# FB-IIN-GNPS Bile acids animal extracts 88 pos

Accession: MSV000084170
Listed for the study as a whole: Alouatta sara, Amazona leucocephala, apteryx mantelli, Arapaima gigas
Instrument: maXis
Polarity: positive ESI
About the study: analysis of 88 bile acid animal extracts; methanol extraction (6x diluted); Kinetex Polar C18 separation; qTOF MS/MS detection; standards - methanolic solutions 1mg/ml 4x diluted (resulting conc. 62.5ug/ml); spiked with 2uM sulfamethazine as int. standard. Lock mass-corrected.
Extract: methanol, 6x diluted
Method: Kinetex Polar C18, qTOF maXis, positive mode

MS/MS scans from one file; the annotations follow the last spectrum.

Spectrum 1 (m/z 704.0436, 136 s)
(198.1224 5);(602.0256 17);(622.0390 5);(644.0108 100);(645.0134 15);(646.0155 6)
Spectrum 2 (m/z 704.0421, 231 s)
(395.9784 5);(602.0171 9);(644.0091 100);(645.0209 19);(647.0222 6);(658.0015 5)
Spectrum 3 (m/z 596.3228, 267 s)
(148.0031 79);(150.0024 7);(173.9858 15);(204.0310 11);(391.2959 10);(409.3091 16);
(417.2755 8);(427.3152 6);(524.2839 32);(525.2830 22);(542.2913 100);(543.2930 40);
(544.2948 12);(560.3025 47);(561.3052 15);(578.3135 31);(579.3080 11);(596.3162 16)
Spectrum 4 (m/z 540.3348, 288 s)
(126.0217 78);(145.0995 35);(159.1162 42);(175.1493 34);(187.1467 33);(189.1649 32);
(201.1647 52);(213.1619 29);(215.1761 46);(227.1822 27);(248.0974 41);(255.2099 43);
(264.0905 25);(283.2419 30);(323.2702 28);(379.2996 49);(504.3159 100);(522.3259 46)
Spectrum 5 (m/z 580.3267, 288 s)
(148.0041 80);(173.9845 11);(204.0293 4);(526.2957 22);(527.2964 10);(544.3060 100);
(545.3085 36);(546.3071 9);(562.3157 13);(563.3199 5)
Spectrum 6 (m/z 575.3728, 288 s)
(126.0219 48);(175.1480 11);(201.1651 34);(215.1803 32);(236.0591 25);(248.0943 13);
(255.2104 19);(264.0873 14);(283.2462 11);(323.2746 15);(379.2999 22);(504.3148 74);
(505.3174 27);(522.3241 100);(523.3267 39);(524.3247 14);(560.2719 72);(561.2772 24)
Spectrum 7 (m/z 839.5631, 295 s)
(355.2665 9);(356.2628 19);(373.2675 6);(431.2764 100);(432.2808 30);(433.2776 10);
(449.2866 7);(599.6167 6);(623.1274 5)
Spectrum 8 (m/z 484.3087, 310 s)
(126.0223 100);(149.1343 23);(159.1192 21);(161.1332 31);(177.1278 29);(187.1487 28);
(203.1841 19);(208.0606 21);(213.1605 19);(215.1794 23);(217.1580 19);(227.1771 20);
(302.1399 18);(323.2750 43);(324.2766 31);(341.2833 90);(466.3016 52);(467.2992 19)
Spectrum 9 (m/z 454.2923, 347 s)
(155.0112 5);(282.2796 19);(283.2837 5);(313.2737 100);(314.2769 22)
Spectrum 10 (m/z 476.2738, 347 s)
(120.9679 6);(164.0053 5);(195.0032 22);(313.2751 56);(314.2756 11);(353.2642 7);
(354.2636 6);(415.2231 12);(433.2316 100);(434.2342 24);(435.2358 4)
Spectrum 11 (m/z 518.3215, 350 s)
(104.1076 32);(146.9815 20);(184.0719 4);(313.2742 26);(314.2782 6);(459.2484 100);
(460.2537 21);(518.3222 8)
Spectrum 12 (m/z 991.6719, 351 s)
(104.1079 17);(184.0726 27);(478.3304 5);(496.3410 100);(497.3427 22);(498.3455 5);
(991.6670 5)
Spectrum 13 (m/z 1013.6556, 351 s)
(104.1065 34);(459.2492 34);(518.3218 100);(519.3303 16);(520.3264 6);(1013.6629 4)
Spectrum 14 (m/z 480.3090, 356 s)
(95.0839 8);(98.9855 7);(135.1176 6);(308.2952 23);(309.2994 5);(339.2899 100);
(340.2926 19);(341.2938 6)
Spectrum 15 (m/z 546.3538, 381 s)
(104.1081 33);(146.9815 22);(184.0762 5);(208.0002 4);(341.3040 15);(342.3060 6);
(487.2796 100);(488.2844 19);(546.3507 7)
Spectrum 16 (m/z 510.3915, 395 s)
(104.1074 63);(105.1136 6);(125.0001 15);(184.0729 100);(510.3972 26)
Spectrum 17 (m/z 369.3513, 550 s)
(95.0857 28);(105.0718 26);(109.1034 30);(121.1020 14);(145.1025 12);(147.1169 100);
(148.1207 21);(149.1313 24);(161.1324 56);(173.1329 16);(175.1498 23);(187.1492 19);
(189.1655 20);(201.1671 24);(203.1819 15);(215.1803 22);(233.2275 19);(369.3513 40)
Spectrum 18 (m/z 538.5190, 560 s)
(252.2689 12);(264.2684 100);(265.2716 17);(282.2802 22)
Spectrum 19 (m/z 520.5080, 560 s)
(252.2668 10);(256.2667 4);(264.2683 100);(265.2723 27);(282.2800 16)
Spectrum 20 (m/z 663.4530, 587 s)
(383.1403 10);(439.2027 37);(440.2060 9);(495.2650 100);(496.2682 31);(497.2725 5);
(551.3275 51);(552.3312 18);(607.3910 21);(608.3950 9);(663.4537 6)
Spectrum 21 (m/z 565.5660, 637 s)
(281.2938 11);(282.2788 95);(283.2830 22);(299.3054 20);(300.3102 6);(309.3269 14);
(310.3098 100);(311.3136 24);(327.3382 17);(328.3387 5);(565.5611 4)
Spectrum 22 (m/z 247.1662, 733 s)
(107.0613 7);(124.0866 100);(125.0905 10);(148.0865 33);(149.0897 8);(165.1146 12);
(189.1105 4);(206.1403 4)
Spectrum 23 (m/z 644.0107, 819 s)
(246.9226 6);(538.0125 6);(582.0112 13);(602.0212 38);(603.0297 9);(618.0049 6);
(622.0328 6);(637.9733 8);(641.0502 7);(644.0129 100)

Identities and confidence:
1 (704.0436): C19H22ClF3N3O20+ fits the precursor and fragments; [M+H]+ of C19H21ClF3N3O20. Structure not assigned.
Peaks: 198.1224 C7H15F3N3+ | 602.0256 C19H15F3NO18+ (H7ClN2O2 lost) | 644.0108 C18H18ClF3NO19+ (CH4N2O lost)
2 (704.0421): No annotation.
3 (596.3228): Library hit: CC(CCC(O)C(C)C(=O)NCCS(=O)(=O)O)C1CCC2C3C(O)CC4CC(O)CCC4(C)C3CC(O)C12C; C29H51NO8S; [M+Na]+.
Peaks: 173.9858 C5H4NO4S+ | 204.0310 C5H11NNaO4S+ | 409.3091 C26H42NaO2+ (C3H9NO6S lost) | 578.3135 C29H49NNaO7S+ (H2O lost)
4 (540.3348): Ion formula C29H50NO6S+; adduct and structure open. Likely class: Steroids and steroid derivatives. Confidence 0.99.
Chance of each structure for C29H51NO7S [M+H-H2O]+: CC(CCCC(C)C1CCC2C3C(O)CC4CC(O)CCC4(C)C3CC(O)C12C)C(=O)NCCS(=O)(=O)O: 26% | other: 74%
Peaks: 126.0217 C2H8NO3S+ | 159.1162 C12H15+ | 175.1493 C13H19+ | 189.1649 C14H21+ | 201.1647 C15H21+ | 227.1822 C14H27S+ | 264.0905 C10H18NO5S+ | 283.2419 C21H31+ | 379.2996 C27H39O+ (C2H11NO5S lost) | 504.3159 C29H46NO4S+ (2 H2O lost) | 522.3259 C29H48NO5S+ (H2O lost)
5 (580.3267): Ion C29H51NNaO7S+, likely [M+Na]+ of C29H51NO7S; structure open. Likely class: Steroids and steroid derivatives. Confidence 0.99.
Peaks: 204.0293 C10H6NO4+
6 (575.3728): Ion C29H55N2O7S+, likely [M+NH4]+ of C29H51NO7S; structure open. Likely class: Steroids and steroid derivatives. Confidence 0.97.
Chance of each structure for C29H51NO7S [M+NH4]+: CC(CCC(O)C(C)C(=O)NCCS(=O)(=O)O)C1CCC2C3C(O)CC4CC(O)CCC4(C)C3CCC12C (in silico): 17% | other: 83%
Peaks: 126.0219 C2H8NO3S+ | 175.1480 C13H19+ | 215.1803 C16H23+ | 236.0591 C8H14NO5S+ | 255.2104 C19H27+ | 264.0873 C13H14NO5+ | 283.2462 C18H35S+ | 504.3148 C29H46NO4S+ (H9NO3 lost) | 522.3241 C29H48NO5S+ (2 H2O + NH3 lost)
7 (839.5631): Ion formula C48H80NaO10+; adduct and structure open. Likely class: Steroids and steroid derivatives.
Peaks: 431.2764 C24H40NaO5+ | 433.2776 C20H42NaO8+ | 449.2866 C24H42NaO6+
8 (484.3087): Taurolithocholic acid, C26H45NO5S, [M+H]+, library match (level 2). SMILES CC(CCC(=O)NCCS(=O)(=O)O)C1CCC2C3CCC4CC(O)CCC4(C)C3CCC12C Could also be CC(CCC(=O)NCCS(=O)(=O)O)C1CCC2C3CCC4CCCCC4(C)C3CC(O)C12C. Compound class: Lipids and lipid-like molecules / Steroids and steroid derivatives.
Peaks: 126.0223 C2H8NO3S+ | 161.1332 C12H17+ | 177.1278 C12H17O+ | 187.1487 C14H19+ | 203.1841 C12H27S+ | 208.0606 C10H10NO4+ | 215.1794 C16H23+ | 341.2833 C24H37O+ (C2H9NO4S lost)
9 (454.2923): Lipid: LPE 16:0 (C21H44NO7P, [M+H]+). Branching and the place of the chain on the backbone are not determined.
Peaks: 155.0112 C3H8O5P+ | 282.2796 C18H36NO+ (C3H9O6P lost) | 313.2737 C19H37O3+ (C2H8NO4P lost)
10 (476.2738): Level 3: C21H44NO7P | [M+Na]+ | LPE 16:0 or isomer. Compound class: lysophosphatidylethanolamine.
Peaks: 120.9679 C2H2O4P+ | 195.0032 C3H9NaO6P+ | 313.2751 C19H37O3+ (C2H7NNaO4P lost) | 415.2231 C19H37NaO6P+ (C2H7NO lost) | 433.2316 C19H39NaO7P+ (C2H5N lost)
11 (518.3215): [M+Na]+ of C24H50NO7P. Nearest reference: LPC 16:0; the fit is partial. The spectrum gives chain length, not branching or attachment site. (lysophosphatidylcholine) Possibly an in-source product of 13.
Peaks: 104.1076 C5H14NO+ | 146.9815 C2H5NaO4P+ | 313.2742 C19H37O3+ | 459.2484 C21H41NaO7P+ (C3H9N lost) | 518.3222 precursor
12 (991.6719): Ion formula C48H101N2O14P2+; adduct and structure open. Likely class: Glycerophospholipids. Confidence 0.98.
Peaks: 104.1079 C5H14NO+ | 184.0726 C9H12O4+• | 478.3304 C24H49NO6P+ | 496.3410 C24H51NO7P+ | 991.6670 precursor
13 (1013.6556): Ion formula C48H100N2NaO14P2+; adduct and structure open. Likely class: Glycerophospholipids.
Peaks: 104.1065 C5H14NO+ | 518.3218 C24H50NNaO7P+ | 1013.6629 precursor
14 (480.3090): [M+H]+ of LPE 18:1, C23H46NO7P (rule-based lipid annotation).
Peaks: 135.1176 C10H15+ | 308.2952 C20H38NO+ (C3H9O6P lost) | 339.2899 C21H39O3+ (C2H8NO4P lost)
15 (546.3538): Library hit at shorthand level: LPC 18:0 | C26H54NO7P | [M+Na]+. Branching and the place of the chain on the backbone are not determined. Compound class: lysophosphatidylcholine.
Peaks: 104.1081 C5H14NO+ | 146.9815 C2H5NaO4P+ | 184.0762 C12H10NO+ | 487.2796 C23H45NaO7P+ (C3H9N lost) | 546.3507 precursor
16 (510.3915): [M+H]+ of LPC O-18:0, C26H56NO6P; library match, given at the level the spectrum supports. Class: ether lysophosphatidylcholine.
Peaks: 104.1074 C5H14NO+ | 125.0001 C2H6O4P+ | 184.0729 C5H15NO4P+ | 510.3972 precursor
17 (369.3513): Ion formula C27H45+; adduct and structure open. Likely class: Steroids and steroid derivatives. Confidence 1.00.
Chance of each structure: Cholesterol, CC(C)CCCC(C)C1CCC2C3CC=C4CC(O)CCC4(C)C3CCC12C as [M+H-H2O]+: 11% | 9,10-seco-5,7,10(19)-cholestatriene, C=C1CCCCC1=CC=C1CCCC2(C)C1CCC2C(C)CCCC(C)C as [M+H]+: 4% | other: 85%
Peaks: 95.0857 C7H11+ | 121.1020 C9H13+ | 147.1169 C11H15+ | 161.1324 C12H17+ | 173.1329 C13H17+ (C14H28 lost) | 187.1492 C14H19+ (C13H26 lost) | 215.1803 C16H23+ (C11H22 lost) | 233.2275 C17H29+ (C10H16 lost) | 369.3513 precursor
18 (538.5190): Cer 18:1;O2/16:0, C34H67NO3, [M+H]+; ceramide by its class-specific fragments.
Peaks: 252.2689 C17H34N+ | 264.2684 C18H34N+ | 282.2802 C18H36NO+
19 (520.5080): ceramide; Cer 18:1;O2/16:0; C34H67NO3; [M+H-H2O]+.
Peaks: 264.2683 C18H34N+ | 282.2800 C18H36NO+
20 (663.4530): Level 2: Tris(2,4-di-tert-butylphenyl)phosphate | C42H63O4P | [M+H]+ | CC(C)(C)c1ccc(OP(=O)(Oc2ccc(C(C)(C)C)cc2C(C)(C)C)Oc2ccc(C(C)(C)C)cc2C(C)(C)C)c(C(C)(C)C)c1. Belongs to Organic acids and derivatives / Organic phosphoric acids and derivatives.
Peaks: 383.1403 C22H24O4P+ | 439.2027 C26H32O4P+ | 495.2650 C30H40O4P+ (C12H24 lost) | 551.3275 C34H48O4P+ (C8H16 lost) | 607.3910 C38H56O4P+ (C4H8 lost) | 663.4537 precursor
21 (565.5660): Ion C36H73N2O2+, likely [M+H]+ of C36H72N2O2; structure open. Likely class: Fatty Acyls. Confidence 0.99.
Chance of each structure for C36H72N2O2 [M+H]+: N-[2-(hexadecanoylamino)ethyl]octadecanamide, CCCCCCCCCCCCCCCCCC(=O)NCCNC(=O)CCCCCCCCCCCCCCC: 52% | other: 48%
Peaks: 282.2788 C18H36NO+ | 299.3054 C18H39N2O+ | 309.3269 C20H41N2+ | 310.3098 C20H40NO+ | 327.3382 C20H43N2O+ | 565.5611 precursor
22 (247.1662): Ion formula C12H19N6+; adduct and structure open. This ion alone may not settle the call.
Peaks: 107.0613 C6H7N2+ (C6H12N4 lost) | 124.0866 C6H10N3+ (C6H9N3 lost) | 148.0865 C8H10N3+ (C4H9N3 lost) | 165.1146 C8H13N4+ (C4H6N2 lost) | 206.1403 C10H16N5+ (C2H3N lost)
23 (644.0107): Ion C18H16FKN7O14S+; neutral C18H16FN7O14S, RDBE 14; structure open.
Peaks: 246.9226 C4HFKN2O5S+ | 538.0125 C16H12FKN6O12+• | 582.0112 C17H14FKN7O11S+ (CH2O3 lost) | 618.0049 C17H16FKN6O14S+• | 644.0129 precursor
